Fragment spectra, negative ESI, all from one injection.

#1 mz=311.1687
170.0037 <4>,
183.0116 <100> [C8H7O3S- (C9H20 lost)],
184.0193 <16> [C8H8O3S-•],
197.0272 <10> [C9H9O3S- (C8H18 lost)],
311.1682 <85> [precursor]
Assignment: Ion C17H27O3S-, likely [M-H]- of C17H28O3S; structure open. Likely class: Benzene and substituted derivatives. (p = 0.99). It comes off at 135 s. CE 35.
Chance of each structure for C17H28O3S [M-H]-: 4-undecan-3-ylbenzenesulfonic acid, CCCCCCCCC(CC)c1ccc(S(=O)(=O)O)cc1: 13% | 4-undecan-6-ylbenzenesulfonic acid, CCCCCC(CCCCC)c1ccc(S(=O)(=O)O)cc1: 11% | C11-LAS, CCCCCCC(CCCC)c1ccc(S(=O)(=O)O)cc1: 7% | 4-undecan-2-ylbenzenesulfonic acid, CCCCCCCCCC(C)c1ccc(S(=O)(=O)O)cc1: 7% | something else: 62%

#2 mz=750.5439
78.9589 <13> [O3P-],
140.0116 <8> [C2H7NO4P-],
196.0377 <7> [C5H11NO5P-],
259.2426 <8> [C19H31-],
267.2688 <4> [C18H35O-],
303.2325 <100> [C20H31O2-],
304.2359 <8>,
329.2483 <4> [C22H33O2-],
331.2636 <23> [C22H35O2-],
446.3033 <5> [C23H45NO5P-],
464.3139 <14> [C23H47NO6P-],
750.5417 <22> [precursor]
Assignment: Ion C43H77NO7P-, likely [M-H]- of C43H78NO7P; structure open. Likely class: Glycerophospholipids. (p = 0.97). It comes off at 73 s. CE 35.

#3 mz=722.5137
78.9589 <9> [O3P-],
140.0116 <6> [C2H7NO4P-],
196.0377 <6> [C5H11NO5P-],
239.2378 <4> [C16H31O-],
255.2327 <4> [C16H31O2-],
259.2426 <8> [C19H31-],
303.2326 <100> [C20H31O2-],
304.2359 <5>,
418.2726 <5> [C21H41NO5P-],
436.2828 <13> [C21H43NO6P-],
722.5117 <12> [precursor]
Assignment: Ion C41H73NO7P-, likely [M-H]- of C41H74NO7P; structure open. Likely class: Glycerophospholipids. (p = 1.00). It comes off at 73 s. CE 35.

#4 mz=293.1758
61.9881 <5>,
71.0136 <15> [C3H3O2-],
96.9598 <15>,
136.0890 <44> [C9H12O-•],
177.0917 <7> [C11H13O2- (C6H12O2 lost)],
192.1151 <26> [C12H16O2-•],
193.1593 <52> [C13H21O- (C4H4O3 lost)],
205.1229 <6> [C13H17O2- (C4H8O2 lost)],
220.1464 <50> [C14H20O2-•],
221.1542 <100> [C14H21O2- (C3H4O2 lost)],
236.1050 <50> [C13H16O4-•],
249.1855 <10> [C16H25O2- (CO2 lost)],
293.1762 <12> [precursor]
Assignment: Formula only (level 4): ion C17H25O4-; adduct uncertain. It comes off at 114 s. CE 35.

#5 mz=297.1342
55.0186 <13> [C3H3O-],
57.0343 <11> [C3H5O-],
59.0136 <83> [C2H3O2-],
69.0343 <7> [C4H5O-],
71.0136 <67> [C3H3O2-],
73.0292 <39> [C3H5O2-],
85.0292 <34> [C4H5O2-],
89.0241 <8> [C3H5O3-],
97.0292 <15> [C5H5O2-],
101.0241 <100> [C4H5O3- (C11H16O3 lost)],
113.0241 <12> [C5H5O3- (C10H16O3 lost)],
115.0398 <7> [C5H7O3- (C10H14O3 lost)],
163.0608 <84> [C6H11O5- (C9H10O lost)],
183.0117 <24>
Assignment: The ion is C15H21O6-. (p = 0.99). It comes off at 126 s. CE 35.

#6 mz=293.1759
96.9598 <9>,
99.0085 <6> [C4H3O3- (C13H22O lost)],
136.0890 <80> [C9H12O-•],
192.1151 <31> [C12H16O2-•],
193.1593 <100> [C13H21O- (C4H4O3 lost)],
249.1855 <16> [C16H25O2- (CO2 lost)],
293.1758 <11> [precursor]
Assignment: The ion is C17H25O4-. (p = 1.00). It comes off at 94 s. CE 35.

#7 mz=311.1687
74.9907 <25> [C2H3OS-],
91.0220 <100> [C3H7OS-],
93.0013 <16> [C2H5O2S-],
183.0120 <25> [C8H7O3S- (C9H20 lost)],
184.0155 <20>
Assignment: Best ion formula, uncertain: C17H27O3S-. (p = 0.72). It comes off at 63 s. CE 35.

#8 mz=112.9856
68.9955 <100> [CF3- (CO2 lost)]
Assignment: The ion is C2F3O2-. Likely class: Carboxylic acids and derivatives. May be an in-source fragment. (p = 1.00). It comes off at 120 s. CE 35.

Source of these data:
Species: Homo sapiens
Mass spectrometer: Thermo Orbitrap Fusion Lumos Tribrid
Preparation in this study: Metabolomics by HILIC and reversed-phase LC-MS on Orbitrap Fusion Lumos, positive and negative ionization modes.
Material: CAR-T cells
Method: HILIC negative mode
Health: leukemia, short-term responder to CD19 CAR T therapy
Treatment: rapamycin (mTOR inhibitor)
Run details: outcome: Short term responders
Data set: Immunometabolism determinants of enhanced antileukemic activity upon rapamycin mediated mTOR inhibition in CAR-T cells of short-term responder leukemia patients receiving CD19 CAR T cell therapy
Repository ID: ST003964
